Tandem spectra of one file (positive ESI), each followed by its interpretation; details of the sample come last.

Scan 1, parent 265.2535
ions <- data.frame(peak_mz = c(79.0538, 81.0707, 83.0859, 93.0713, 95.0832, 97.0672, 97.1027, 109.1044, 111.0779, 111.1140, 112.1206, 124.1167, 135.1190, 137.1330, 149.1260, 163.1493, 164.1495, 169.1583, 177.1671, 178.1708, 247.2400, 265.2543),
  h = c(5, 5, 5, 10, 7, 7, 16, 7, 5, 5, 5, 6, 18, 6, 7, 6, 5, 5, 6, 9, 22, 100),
  ion = c("C6H7+", "C6H9+", "C6H11+", "C7H9+", NA, NA, "C7H13+", NA, NA, NA, NA, NA, NA, "C10H17+", NA, "C12H19+", NA, "C11H21O+", NA, NA, "C18H31+", "C18H33O+ precursor"))
Assignment: The ion is C18H33O+. (p = 0.91). RT = 456 s

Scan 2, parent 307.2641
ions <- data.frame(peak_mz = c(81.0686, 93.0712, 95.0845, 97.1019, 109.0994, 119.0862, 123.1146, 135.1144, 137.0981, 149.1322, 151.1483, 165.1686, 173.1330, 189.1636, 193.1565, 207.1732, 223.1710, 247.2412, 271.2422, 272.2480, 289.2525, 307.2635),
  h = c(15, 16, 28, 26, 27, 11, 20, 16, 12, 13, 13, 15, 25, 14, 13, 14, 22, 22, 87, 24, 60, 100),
  ion = c("C6H9+", "C7H9+", "C7H11+", "C7H13+", "C8H13+", "C9H11+", NA, NA, NA, "C11H17+", "C11H19+", NA, NA, "C14H21+", "C13H21O+", "C14H23O+", "C14H23O2+", "C18H31+", "C20H31+", NA, "C20H33O+", "C20H35O2+ precursor"))
Assignment: The ion is C20H35O2+. Class: Fatty Acyls. (p = 1.00). RT = 452 s

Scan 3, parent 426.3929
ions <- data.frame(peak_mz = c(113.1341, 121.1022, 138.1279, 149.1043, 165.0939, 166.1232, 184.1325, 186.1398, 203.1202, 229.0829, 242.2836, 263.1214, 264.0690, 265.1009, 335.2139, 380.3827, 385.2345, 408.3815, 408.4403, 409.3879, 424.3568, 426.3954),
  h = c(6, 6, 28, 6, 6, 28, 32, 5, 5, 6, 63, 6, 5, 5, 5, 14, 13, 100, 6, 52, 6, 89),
  ion = c("C8H17+", "C9H13+", "C9H16N+", NA, NA, "C10H16NO+", "C10H18NO2+", NA, NA, NA, "C16H36N+", NA, NA, NA, NA, NA, NA, "C26H50NO2+", NA, NA, NA, "C26H52NO3+ precursor"))
Assignment: Likely formula C26H51NO3 ([M+H]+, ion C26H52NO3+). Class: Fatty Acyls. (p = 0.95). RT = 464 s.
Ranked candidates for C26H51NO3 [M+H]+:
- CCCCCCCCCCCCCCCCNC(=O)CCCCCCCCC(=O)O (in silico) (18%)
- other (82%)

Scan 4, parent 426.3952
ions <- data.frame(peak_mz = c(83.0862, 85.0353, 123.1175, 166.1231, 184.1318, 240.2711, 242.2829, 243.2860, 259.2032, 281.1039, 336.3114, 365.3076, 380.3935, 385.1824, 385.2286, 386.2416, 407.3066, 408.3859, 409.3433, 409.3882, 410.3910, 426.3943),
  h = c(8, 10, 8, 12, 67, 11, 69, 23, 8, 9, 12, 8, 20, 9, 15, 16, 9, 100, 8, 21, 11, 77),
  ion = c("C6H11+", NA, "C9H15+", "C10H16NO+", "C10H18NO2+", "C16H34N+", "C16H36N+", NA, NA, NA, NA, NA, NA, NA, NA, NA, NA, "C26H50NO2+", NA, NA, NA, "C26H52NO3+ precursor"))
Assignment: Likely formula C26H51NO3 ([M+H]+, ion C26H52NO3+). Class: Fatty Acyls. (p = 0.92). RT = 466 s.
Ranked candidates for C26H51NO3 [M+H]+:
- CCCCCCCCCCCCCCCCNC(=O)CCCCCCCCC(=O)O (in silico) (18%)
- other (82%)

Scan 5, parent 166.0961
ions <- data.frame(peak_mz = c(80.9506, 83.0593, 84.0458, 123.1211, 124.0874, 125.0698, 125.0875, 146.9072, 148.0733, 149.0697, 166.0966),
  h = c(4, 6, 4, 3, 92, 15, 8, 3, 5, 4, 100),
  ion = c(NA, "C4H7N2+", "C4H6NO+", NA, "C6H10N3+", "C6H9N2O+", NA, NA, NA, "C8H9N2O+", "C8H12N3O+ precursor"))
Assignment: Likely formula C8H11N3O ([M+H]+, ion C8H12N3O+). Class: Organonitrogen compounds. (p = 0.98). RT = 562 s.
Ranked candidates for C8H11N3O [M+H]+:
- N-(2,5-dimethylpyrimidin-4-yl)acetamide, CC(=O)Nc1nc(C)ncc1C (in silico) (8%)
- N-(2,6-dimethylpyrimidin-4-yl)acetamide, CC(=O)Nc1cc(C)nc(C)n1 (in silico) (6%)
- N-(4,6-dimethylpyrimidin-2-yl)acetamide, CC(=O)Nc1nc(C)cc(C)n1 (6%)
- other (80%)

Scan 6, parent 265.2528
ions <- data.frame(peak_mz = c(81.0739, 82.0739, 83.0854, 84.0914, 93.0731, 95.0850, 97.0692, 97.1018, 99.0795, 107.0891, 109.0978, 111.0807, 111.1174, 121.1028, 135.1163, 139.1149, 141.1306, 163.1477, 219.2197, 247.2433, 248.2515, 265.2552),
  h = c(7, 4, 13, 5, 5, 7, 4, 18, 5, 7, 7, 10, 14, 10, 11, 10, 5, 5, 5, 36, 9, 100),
  ion = c(NA, NA, "C6H11+", NA, NA, "C7H11+", NA, "C7H13+", "C6H11O+", NA, NA, "C7H11O+", "C8H15+", "C9H13+", "C10H15+", NA, NA, "C12H19+", NA, "C18H31+", NA, "C18H33O+ precursor"))
Assignment: The ion is C18H33O+. Class: Fatty Acyls. (p = 1.00). RT = 456 s

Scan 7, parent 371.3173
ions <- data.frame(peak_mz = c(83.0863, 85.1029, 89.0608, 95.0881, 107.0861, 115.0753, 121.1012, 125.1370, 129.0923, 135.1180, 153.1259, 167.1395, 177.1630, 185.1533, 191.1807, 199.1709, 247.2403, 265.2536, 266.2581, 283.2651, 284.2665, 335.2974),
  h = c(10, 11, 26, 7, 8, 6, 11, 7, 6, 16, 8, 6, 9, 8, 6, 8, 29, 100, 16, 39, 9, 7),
  ion = c("C6H11+", "C6H13+", NA, NA, "C8H11+", "C6H11O2+", "C9H13+", NA, "C7H13O2+", "C10H15+", "C10H17O+", NA, "C13H21+", "C11H21O2+", "C14H23+", "C12H23O2+", NA, "C18H33O+", NA, "C18H35O2+", NA, "C22H39O2+"))
Assignment: Likely formula C22H42O4 ([M+H]+, ion C22H43O4+). Class: Fatty Acyls. (p = 0.98). RT = 462 s.
Ranked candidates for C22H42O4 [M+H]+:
- 12-butanoyloxyoctadecanoic acid, CCCCCCC(CCCCCCCCCCC(=O)O)OC(=O)CCC (9%)
- 9-butanoyloxyoctadecanoic acid, CCCCCCCCCC(CCCCCCCC(=O)O)OC(=O)CCC (6%)
- other (85%)

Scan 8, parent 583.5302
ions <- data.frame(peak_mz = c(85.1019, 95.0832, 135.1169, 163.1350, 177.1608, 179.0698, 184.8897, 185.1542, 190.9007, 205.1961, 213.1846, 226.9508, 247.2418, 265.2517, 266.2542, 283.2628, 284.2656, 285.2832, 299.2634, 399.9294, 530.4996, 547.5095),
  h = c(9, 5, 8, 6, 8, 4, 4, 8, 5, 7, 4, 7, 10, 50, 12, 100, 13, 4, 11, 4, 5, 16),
  ion = c("C6H13+", NA, "C10H15+", NA, NA, NA, NA, "C11H21O2+", NA, "C15H25+", "C13H25O2+", NA, "C18H31+", "C18H33O+", NA, "C18H35O2+", NA, NA, NA, NA, NA, "C36H67O3+"))
Assignment: Likely formula C36H70O5 ([M+H]+, ion C36H71O5+). Class: Fatty Acyls. (p = 0.92). RT = 562 s.
Ranked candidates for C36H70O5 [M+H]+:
- 12-(12-hydroxyoctadecanoyloxy)octadecanoic acid, CCCCCCC(O)CCCCCCCCCCC(=O)OC(CCCCCC)CCCCCCCCCCC(=O)O (13%)
- 12-(7-hydroxyoctadecanoyloxy)octadecanoic acid, CCCCCCCCCCCC(O)CCCCCC(=O)OC(CCCCCC)CCCCCCCCCCC(=O)O (6%)
- other (81%)

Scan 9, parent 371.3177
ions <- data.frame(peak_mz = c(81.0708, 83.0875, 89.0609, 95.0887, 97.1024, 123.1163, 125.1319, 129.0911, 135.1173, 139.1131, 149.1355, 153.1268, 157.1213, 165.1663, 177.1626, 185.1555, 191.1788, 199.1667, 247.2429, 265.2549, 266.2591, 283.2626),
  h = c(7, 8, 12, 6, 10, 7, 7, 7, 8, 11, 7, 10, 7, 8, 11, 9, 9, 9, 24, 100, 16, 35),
  ion = c("C6H9+", NA, NA, NA, "C7H13+", "C9H15+", "C9H17+", "C7H13O2+", "C10H15+", "C9H15O+", NA, "C10H17O+", "C9H17O2+", NA, "C13H21+", "C11H21O2+", "C14H23+", NA, NA, "C18H33O+", NA, "C18H35O2+"))
Assignment: Likely formula C22H42O4 ([M+H]+, ion C22H43O4+). Class: Fatty Acyls. (p = 0.97). RT = 461 s.
Ranked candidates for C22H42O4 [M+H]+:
- 12-butanoyloxyoctadecanoic acid, CCCCCCC(CCCCCCCCCCC(=O)O)OC(=O)CCC (9%)
- 9-butanoyloxyoctadecanoic acid, CCCCCCCCCC(CCCCCCCC(=O)O)OC(=O)CCC (6%)
- other (85%)

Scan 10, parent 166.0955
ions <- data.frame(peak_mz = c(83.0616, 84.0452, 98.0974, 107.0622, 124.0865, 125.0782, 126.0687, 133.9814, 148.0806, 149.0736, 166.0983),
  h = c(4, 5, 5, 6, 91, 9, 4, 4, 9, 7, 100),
  ion = c("C4H7N2+", "C4H6NO+", "C6H12N+", "C6H7N2+", "C6H10N3+", NA, NA, NA, NA, NA, "C8H12N3O+ precursor"))
Assignment: Likely formula C8H11N3O ([M+H]+, ion C8H12N3O+). Class: Organonitrogen compounds. (p = 0.92). RT = 530 s.
Ranked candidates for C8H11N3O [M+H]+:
- N-(4,6-dimethylpyrimidin-2-yl)acetamide, CC(=O)Nc1nc(C)cc(C)n1 (5%)
- N-(2,5-dimethylpyrimidin-4-yl)acetamide, CC(=O)Nc1nc(C)ncc1C (in silico) (5%)
- other (90%)

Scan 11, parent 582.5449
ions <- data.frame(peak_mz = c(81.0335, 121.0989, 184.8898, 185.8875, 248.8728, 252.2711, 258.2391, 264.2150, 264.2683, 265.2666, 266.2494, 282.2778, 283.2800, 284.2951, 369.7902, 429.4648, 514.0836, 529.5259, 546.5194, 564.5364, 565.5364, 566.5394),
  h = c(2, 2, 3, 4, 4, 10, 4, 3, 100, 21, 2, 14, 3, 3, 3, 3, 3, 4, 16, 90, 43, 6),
  ion = c(NA, NA, NA, NA, NA, "C17H34N+", NA, NA, "C18H34N+", NA, NA, "C18H36NO+", NA, NA, NA, NA, NA, NA, "C36H68NO2+", "C36H70NO3+", NA, NA))
Assignment: Likely formula C36H71NO4 ([M+H]+, ion C36H72NO4+). Class: Sphingolipids. (p = 0.97). RT = 522 s

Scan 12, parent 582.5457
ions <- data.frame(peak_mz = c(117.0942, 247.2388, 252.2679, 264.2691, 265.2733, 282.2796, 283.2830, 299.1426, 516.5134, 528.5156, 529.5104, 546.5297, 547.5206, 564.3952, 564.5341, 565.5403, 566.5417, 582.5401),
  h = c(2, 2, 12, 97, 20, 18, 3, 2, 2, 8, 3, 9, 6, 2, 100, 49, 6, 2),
  ion = c(NA, NA, "C17H34N+", "C18H34N+", NA, "C18H36NO+", NA, NA, NA, "C36H66NO+", NA, "C36H68NO2+", NA, NA, "C36H70NO3+", NA, NA, "C36H72NO4+ precursor"))
Assignment: Likely formula C36H71NO4 ([M+H]+, ion C36H72NO4+). Class: Sphingolipids. (p = 0.99). RT = 523 s

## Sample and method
Sample origin: Homo sapiens
Acquired on: impact
Time: day 6
Clinical group: healthy
Extract: ethanol-water (9:1)
Method: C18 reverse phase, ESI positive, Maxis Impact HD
Material: feces
Project: Malawi Legume Study
